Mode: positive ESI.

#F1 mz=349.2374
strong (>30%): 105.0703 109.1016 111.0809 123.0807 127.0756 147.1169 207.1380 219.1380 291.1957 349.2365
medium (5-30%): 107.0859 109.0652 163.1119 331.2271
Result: Ion formula C21H33O4+; adduct and structure open. (p = 1.00). Retention 598 s.
Annotated peaks: 349.2365: C21H33O4+ (precursor); 331.2271: C21H31O3+; 291.1957: C18H27O3+; 219.1380: C14H19O2+; 207.1380: C13H19O2+; 163.1119: C11H15O+; 147.1169: C11H15+; 127.0756: C7H11O2+; 111.0809: C7H11O+; 109.1016: C8H13+; 109.0652: C7H9O+; 107.0859: C8H11+; 105.0703: C8H9+

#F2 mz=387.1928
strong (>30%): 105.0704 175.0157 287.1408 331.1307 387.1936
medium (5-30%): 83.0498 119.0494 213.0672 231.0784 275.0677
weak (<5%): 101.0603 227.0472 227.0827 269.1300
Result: Ion formula C21H32KO4+; adduct and structure open. Another ion of the same compound would help confirm this. (p = 0.94). Retention 598 s.
Annotated peaks: 387.1936: C21H32KO4+ (precursor); 331.1307: C17H24KO4+; 287.1408: C16H24KO2+; 269.1300: C16H22KO+; 231.0784: C12H16KO2+; 227.0472: C12H12KO2+; 175.0157: C8H8KO2+; 119.0494: C8H7O+; 105.0704: C8H9+; 101.0603: C5H9O2+; 83.0498: C5H7O+

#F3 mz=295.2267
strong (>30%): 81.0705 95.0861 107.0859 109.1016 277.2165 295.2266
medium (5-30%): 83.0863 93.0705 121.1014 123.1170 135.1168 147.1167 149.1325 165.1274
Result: Ion formula C18H31O3+; adduct and structure open. (p = 1.00). Retention 602 s.
Annotated peaks: 295.2266: C18H31O3+ (precursor); 277.2165: C18H29O2+; 165.1274: C11H17O+; 149.1325: C11H17+; 147.1167: C11H15+; 135.1168: C10H15+; 123.1170: C9H15+; 109.1016: C8H13+; 107.0859: C8H11+; 95.0861: C7H11+; 93.0705: C7H9+; 83.0863: C6H11+; 81.0705: C6H9+

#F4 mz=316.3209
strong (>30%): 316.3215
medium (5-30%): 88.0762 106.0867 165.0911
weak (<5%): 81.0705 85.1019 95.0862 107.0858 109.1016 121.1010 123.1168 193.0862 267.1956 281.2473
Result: Best ion formula, uncertain: C19H42NO2+. (p = 0.87). Retention 603 s.
Annotated peaks: 316.3215: C19H42NO2+ (precursor); 123.1168: C9H15+; 109.1016: C8H13+; 107.0858: C8H11+; 106.0867: C4H12NO2+; 95.0862: C7H11+; 88.0762: C4H10NO+; 85.1019: C6H13+; 81.0705: C6H9+
Structure candidates for C19H38O2 [M+NH4]+, most likely first: FA 19:0, CCCCCCCCCCCCCCCCCCC(=O)O 30%; Methyl stearate, CCCCCCCCCCCCCCCCCC(=O)OC 23%; not listed 47%

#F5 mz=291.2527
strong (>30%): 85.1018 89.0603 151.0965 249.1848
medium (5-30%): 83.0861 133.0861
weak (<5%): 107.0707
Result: Ion C16H35O4+, likely [M+H]+ of C16H34O4; structure open. Class: Organooxygen compounds. (p = 0.97). Retention 605 s.
Annotated peaks: 151.0965: C6H15O4+; 107.0707: C4H11O3+; 85.1018: C6H13+; 83.0861: C6H11+
Structure candidates for C16H34O4 [M+H]+, most likely first: 2-[2-(2-decoxyethoxy)ethoxy]ethanol, CCCCCCCCCCOCCOCCOCCO 30%; 2-[2-[2-(8-methylnonoxy)ethoxy]ethoxy]ethanol, CC(C)CCCCCCCOCCOCCOCCO 16%; 2-[2-[2-(7-methylnonoxy)ethoxy]ethoxy]ethanol, CCC(C)CCCCCCOCCOCCOCCO 6%; 2-[2-[2-(3-methylnonoxy)ethoxy]ethoxy]ethanol, CCCCCCC(C)CCOCCOCCOCCO 6%; not listed 42%

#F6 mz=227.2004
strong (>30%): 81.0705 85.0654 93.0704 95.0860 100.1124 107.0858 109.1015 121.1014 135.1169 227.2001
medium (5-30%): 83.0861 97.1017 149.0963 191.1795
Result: Ion C14H27O2+, likely [M+H]+ of C14H26O2; structure open. (p = 0.94). Retention 607 s.
Annotated peaks: 227.2001: C14H27O2+ (precursor); 191.1795: C14H23+; 109.1015: C8H13+; 107.0858: C8H11+; 97.1017: C7H13+; 95.0860: C7H11+; 93.0704: C7H9+; 85.0654: C5H9O+; 83.0861: C6H11+; 81.0705: C6H9+

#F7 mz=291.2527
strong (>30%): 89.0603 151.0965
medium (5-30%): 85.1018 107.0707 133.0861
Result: Ion formula C16H35O4+; adduct and structure open. Class: Organooxygen compounds. (p = 1.00). Retention 619 s.
Annotated peaks: 151.0965: C6H15O4+; 107.0707: C4H11O3+; 85.1018: C6H13+

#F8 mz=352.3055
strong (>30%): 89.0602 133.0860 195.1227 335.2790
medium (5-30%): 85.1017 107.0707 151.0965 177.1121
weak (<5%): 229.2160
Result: Ion C18H42NO5+, likely [M+NH4]+ of C18H38O5; structure open. Class: Organooxygen compounds. (p = 0.99). Retention 619 s.
Annotated peaks: 195.1227: C8H19O5+; 151.0965: C6H15O4+; 107.0707: C4H11O3+; 85.1017: C6H13+
Structure candidates for C18H38O5 [M+NH4]+, most likely first: 2-[2-[2-(2-decoxyethoxy)ethoxy]ethoxy]ethanol, CCCCCCCCCCOCCOCCOCCOCCO 37%; 2-[2-[2-[2-(8-methylnonoxy)ethoxy]ethoxy]ethoxy]ethanol, CC(C)CCCCCCCOCCOCCOCCOCCO 5%; not listed 58%

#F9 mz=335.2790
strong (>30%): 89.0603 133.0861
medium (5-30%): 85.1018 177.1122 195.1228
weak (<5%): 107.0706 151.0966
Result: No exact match. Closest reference: Tetraethyleneglycol monobutyl ether, CCCCOCCOCCOCCOCCO ([M+H]+ 251.1853), shifted by +84.0939 (+C6H12). So [M+H]+ of C18H38O5. Treat the relationship as a lead only. Possibly an in-source product of F8. Retention 620 s.
Annotated peaks: 195.1228: C8H19O5+; 151.0966: C6H15O4+; 107.0706: C4H11O3+

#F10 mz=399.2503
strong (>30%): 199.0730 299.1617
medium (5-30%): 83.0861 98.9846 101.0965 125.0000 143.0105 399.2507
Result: [M+H]+, C18H39O7P, P(=O)(OCCOCCCC)(OCCOCCCC)OCCOCCCC, Tri(butoxyethyl)phosphate [level 2]. Compound class: Organic acids and derivatives > Organic phosphoric acids and derivatives. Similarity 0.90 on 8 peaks. Retention 623 s.
Annotated peaks: 399.2507: C18H40O7P+ (precursor); 299.1617: C12H28O6P+ (piece *OP(=O)(OCCOCCCC)OCCOCCCC); 199.0730: C6H16O5P+; 143.0105: C2H8O5P+; 125.0000: C2H6O4P+; 101.0965: C6H13O+ (piece *CCOCCCC); 98.9846: H4O4P+; 83.0861: C6H11+

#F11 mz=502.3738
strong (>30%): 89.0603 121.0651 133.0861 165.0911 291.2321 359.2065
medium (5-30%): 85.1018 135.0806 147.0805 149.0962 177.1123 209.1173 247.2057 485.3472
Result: Ion formula C27H52NO7+; adduct and structure open. Class: Benzene and substituted derivatives. (p = 1.00). Retention 644 s.
Annotated peaks: 485.3472: C27H49O7+; 359.2065: C18H31O7+; 247.2057: C17H27O+; 209.1173: C12H17O3+; 165.0911: C10H13O2+; 149.0962: C10H13O+; 147.0805: C10H11O+; 135.0806: C9H11O+; 121.0651: C8H9O+; 85.1018: C6H13+

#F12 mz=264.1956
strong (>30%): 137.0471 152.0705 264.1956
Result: Ion C16H26NO2+, likely [M+H]+ of C16H25NO2; structure open. Class: Benzene and substituted derivatives. (p = 0.99). Retention 646 s.
Annotated peaks: 264.1956: C16H26NO2+ (precursor); 152.0705: C8H10NO2+; 137.0471: C7H7NO2+•
Structure candidates for C16H25NO2 [M+H]+, most likely first: 2-ethylhexyl 4-(methylamino)benzoate, CCCCC(CC)COC(=O)c1ccc(NC)cc1 30%; octan-2-yl 4-(methylamino)benzoate, CCCCCCC(C)OC(=O)c1ccc(NC)cc1 8%; not listed 62%

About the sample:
Organism listed for the study: Lingulodinium
Instrument: Q Exactive
Method: positive mode
Material: sea spray aerosol (PPL extracted)
Setting: coastal pier, red tide bloom
Title: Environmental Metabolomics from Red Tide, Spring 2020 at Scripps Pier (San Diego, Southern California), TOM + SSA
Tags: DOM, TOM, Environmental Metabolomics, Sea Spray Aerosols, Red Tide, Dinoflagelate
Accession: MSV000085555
